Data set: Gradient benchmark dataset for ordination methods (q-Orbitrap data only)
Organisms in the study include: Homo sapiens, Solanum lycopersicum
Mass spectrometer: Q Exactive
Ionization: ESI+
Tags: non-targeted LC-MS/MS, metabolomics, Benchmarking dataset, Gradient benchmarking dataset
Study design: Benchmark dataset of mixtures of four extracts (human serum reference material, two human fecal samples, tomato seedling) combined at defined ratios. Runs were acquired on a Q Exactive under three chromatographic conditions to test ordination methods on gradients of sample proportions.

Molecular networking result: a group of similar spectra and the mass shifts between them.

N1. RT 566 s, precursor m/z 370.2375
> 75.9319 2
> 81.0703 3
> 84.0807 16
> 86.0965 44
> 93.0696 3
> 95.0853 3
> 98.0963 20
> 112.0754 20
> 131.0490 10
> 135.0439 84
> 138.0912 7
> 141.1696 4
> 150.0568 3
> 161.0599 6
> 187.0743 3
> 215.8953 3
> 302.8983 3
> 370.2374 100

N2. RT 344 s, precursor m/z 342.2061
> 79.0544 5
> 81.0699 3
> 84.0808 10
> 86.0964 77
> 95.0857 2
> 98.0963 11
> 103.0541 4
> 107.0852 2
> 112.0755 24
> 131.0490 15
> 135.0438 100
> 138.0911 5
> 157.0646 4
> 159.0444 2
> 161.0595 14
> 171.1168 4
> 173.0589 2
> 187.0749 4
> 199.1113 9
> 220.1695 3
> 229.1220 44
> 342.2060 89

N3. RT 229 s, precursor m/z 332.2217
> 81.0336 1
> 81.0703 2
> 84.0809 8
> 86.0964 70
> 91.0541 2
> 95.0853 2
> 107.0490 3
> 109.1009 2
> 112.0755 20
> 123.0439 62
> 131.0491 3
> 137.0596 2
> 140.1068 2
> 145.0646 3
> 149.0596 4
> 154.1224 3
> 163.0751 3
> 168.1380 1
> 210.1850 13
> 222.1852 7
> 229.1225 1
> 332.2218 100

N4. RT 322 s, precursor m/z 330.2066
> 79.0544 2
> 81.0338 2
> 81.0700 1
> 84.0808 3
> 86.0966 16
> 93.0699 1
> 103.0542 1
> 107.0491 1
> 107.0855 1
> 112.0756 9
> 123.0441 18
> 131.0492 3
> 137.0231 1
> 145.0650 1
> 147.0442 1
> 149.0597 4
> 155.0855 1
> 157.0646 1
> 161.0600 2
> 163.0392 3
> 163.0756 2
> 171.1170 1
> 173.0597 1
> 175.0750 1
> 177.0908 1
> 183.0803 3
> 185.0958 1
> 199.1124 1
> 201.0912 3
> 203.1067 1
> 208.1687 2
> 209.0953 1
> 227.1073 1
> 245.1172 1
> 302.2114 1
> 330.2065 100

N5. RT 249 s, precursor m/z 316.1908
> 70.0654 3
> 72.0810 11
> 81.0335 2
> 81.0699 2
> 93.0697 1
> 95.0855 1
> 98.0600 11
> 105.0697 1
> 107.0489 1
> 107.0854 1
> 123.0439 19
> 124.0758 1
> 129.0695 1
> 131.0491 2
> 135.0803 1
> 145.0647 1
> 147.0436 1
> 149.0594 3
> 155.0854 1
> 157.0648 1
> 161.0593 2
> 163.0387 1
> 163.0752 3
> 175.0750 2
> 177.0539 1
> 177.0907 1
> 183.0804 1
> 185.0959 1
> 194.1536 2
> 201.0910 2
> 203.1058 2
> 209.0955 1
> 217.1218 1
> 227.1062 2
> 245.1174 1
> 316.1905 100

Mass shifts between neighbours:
N2 - N4: 11.9995 (+C)
N1 - N2: 28.0313 (+C2H4)
N4 - N5: 14.0158 (+CH2)
N3 - N4: 2.0150 (+H2)

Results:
N2: [M+H]+, C21H27NO3, O=C(C=CCCCCC=Cc1ccc2c(c1)OCO2)N1CCCCC1, Pipernonaline [level 2]. Belongs to Organoheterocyclic compounds / Benzodioxoles.
N4: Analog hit: Pipernonaline | O=C(C=CCCCCC=Cc1ccc2c(c1)OCO2)N1CCCCC1 | [M+H]+ | delta -12.0000 | -C. Likely C20H27NO3, observed as [M+H]+. The link is tentative.
N1: C23H32NO3+; most likely C23H31NO3 as [M+H]+. No structure assigned. Class: Benzodioxoles.
N5: The ion is C19H26NO3+.
N3: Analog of Piperolein B (O=C(CCCCCCC=Cc1ccc2c(c1)OCO2)N1CCCCC1); mass difference -12.0000, -C. Ion C20H30NO3+, neutral C20H29NO3. The scaffold is a hypothesis.
